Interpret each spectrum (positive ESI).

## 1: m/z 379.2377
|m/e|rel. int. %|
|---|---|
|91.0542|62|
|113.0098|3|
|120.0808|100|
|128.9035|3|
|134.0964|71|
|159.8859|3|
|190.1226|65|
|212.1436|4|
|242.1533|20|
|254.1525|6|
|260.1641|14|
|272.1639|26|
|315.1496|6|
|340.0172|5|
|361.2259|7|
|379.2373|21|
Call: Main product ions: 134.0964 C9H12N+, 120.0808 C8H10N+. Ion formula C24H31N2O2+; adduct and structure open. Estimated probability 0.99. Observed at 0.7 min.

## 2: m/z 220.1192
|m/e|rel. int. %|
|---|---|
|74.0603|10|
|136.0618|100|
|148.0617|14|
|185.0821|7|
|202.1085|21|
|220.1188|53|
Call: Assigned ions: 202.1085 C10H12N5+, 148.0617 C6H6N5+, 136.0618 C5H6N5+, 74.0603 C3H8NO+. Ion formula C10H14N5O+; adduct and structure open. Estimated probability 1.00. Observed at 0.6 min.

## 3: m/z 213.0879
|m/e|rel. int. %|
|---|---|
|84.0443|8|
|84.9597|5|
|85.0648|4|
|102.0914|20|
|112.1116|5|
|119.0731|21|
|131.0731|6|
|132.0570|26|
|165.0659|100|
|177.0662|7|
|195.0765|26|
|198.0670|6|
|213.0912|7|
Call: Peaks explained: 195.0765 C9H11N2O3+, 165.0659 C8H9N2O2+, 84.0443 C4H6NO+. Best structure, with high confidence: NC(CO)C(O)c1ccc([N+](=O)[O-])cc1 (C9H12N2O4, [M+H]+). Estimated probability 0.97. Observed at 0.6 min.
Candidates for C9H12N2O4 [M+H]+, with the chance of each: NC(CO)C(O)c1ccc([N+](=O)[O-])cc1, p=97%; none of these, p=3%

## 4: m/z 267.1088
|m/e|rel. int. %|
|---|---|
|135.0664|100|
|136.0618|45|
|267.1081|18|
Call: Ion C11H15N4O4+, likely [M+H]+ of C11H14N4O4; structure open. Estimated probability 0.94. Observed at 0.5 min.
Candidates for C11H14N4O4 [M+H]+, with the chance of each: 3-deazaadenosine, N=c1[nH]ccc2c1ncn2C1OC(CO)C(O)C1O, p=48%; tubercidin, Nc1ncnc2c1ccn2C1OC(CO)C(O)C1O, p=8%; 1-Deazaadenosine, Nc1ccnc2c1ncn2C1OC(CO)C(O)C1O, p=5%; none of these, p=39%

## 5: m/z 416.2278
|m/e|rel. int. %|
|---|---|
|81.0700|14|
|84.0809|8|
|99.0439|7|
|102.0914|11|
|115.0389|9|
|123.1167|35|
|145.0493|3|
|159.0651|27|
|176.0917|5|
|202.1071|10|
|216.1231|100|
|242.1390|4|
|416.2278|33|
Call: Assigned ions: 216.1231 C10H18NO4+, 123.1167 C9H15+. Ion C20H34NO8+, likely [M+H]+ of C20H33NO8; structure open. Estimated probability 0.97. Observed at 0.8 min.
Candidates for C20H33NO8 [M+H]+, with the chance of each: COC(=O)CCC(=O)OCCN1C(C)(C)CC(OC(=O)CCC(=O)O)CC1(C)C (in silico), p=18%; none of these, p=82%

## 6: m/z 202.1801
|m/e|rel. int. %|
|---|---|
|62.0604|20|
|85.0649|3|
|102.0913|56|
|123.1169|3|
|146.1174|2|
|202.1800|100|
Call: Fragments: 102.0913 C5H12NO+, 62.0604 C2H8NO+. Level 2: 4-Hydroxy-1-(2-hydroxyethyl)-2,2,6,6-tetramethylpiperidine | C11H23NO2 | [M+H]+ | CC1(C)CC(O)CC(C)(C)N1CCO. Observed at 0.5 min.

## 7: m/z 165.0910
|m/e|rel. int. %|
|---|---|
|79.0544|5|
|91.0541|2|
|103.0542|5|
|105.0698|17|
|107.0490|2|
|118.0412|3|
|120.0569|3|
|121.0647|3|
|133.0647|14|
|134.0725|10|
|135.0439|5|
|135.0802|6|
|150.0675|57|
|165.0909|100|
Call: Fragments: 135.0802 C9H11O+, 133.0647 C9H9O+, 105.0698 C8H9+, 79.0544 C6H7+. Ion formula C10H13O2+; adduct and structure open. Estimated probability 1.00. Observed at 0.6 min.

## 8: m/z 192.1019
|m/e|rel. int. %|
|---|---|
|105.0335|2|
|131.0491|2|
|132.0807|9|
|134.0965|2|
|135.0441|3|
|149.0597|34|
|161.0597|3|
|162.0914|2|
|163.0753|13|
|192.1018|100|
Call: Fragments: 163.0753 C10H11O2+, 161.0597 C10H9O2+, 149.0597 C9H9O2+, 132.0807 C9H10N+. Ion formula C11H14NO2+; adduct and structure open. Estimated probability 1.00. Observed at 0.7 min.

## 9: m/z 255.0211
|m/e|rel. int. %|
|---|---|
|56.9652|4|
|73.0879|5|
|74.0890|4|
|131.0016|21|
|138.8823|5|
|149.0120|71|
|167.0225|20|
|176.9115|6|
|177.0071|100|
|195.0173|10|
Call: No annotation. Observed at 0.5 min.

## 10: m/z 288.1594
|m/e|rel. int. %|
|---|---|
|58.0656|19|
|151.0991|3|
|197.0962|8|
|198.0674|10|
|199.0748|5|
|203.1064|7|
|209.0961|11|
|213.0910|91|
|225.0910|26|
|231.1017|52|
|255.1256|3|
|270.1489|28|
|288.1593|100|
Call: Main product ions: 270.1489 C17H20NO2+, 231.1017 C14H15O3+, 225.0910 C15H13O2+, 213.0910 C14H13O2+, 209.0961 C15H13O+, 58.0656 C3H8N+. Neutral formula C17H21NO3 ([M+H]+); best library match galanthamine, SMILES COc1ccc2c3c1OC1CC(O)C=CC31CCN(C)C2. Observed at 0.6 min.

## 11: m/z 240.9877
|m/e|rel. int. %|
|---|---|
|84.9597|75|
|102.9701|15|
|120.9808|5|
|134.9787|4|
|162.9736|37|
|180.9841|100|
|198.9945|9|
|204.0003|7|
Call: Unknown. Observed at 0.6 min.

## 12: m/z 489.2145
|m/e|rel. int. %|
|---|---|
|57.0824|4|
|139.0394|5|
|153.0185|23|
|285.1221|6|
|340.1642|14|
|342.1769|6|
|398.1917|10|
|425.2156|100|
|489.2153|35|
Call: Not annotated. Observed at 0.8 min.

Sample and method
Mass spectrometer: Q Exactive
Preparation in this study: Natural product library mixture, with and without UV exposure, analysed by LC-MS on a Q Exactive.
Treatment: no UV (control)
Material: natural products mixture
Project: NIH Natural products mixture exposed to UV light
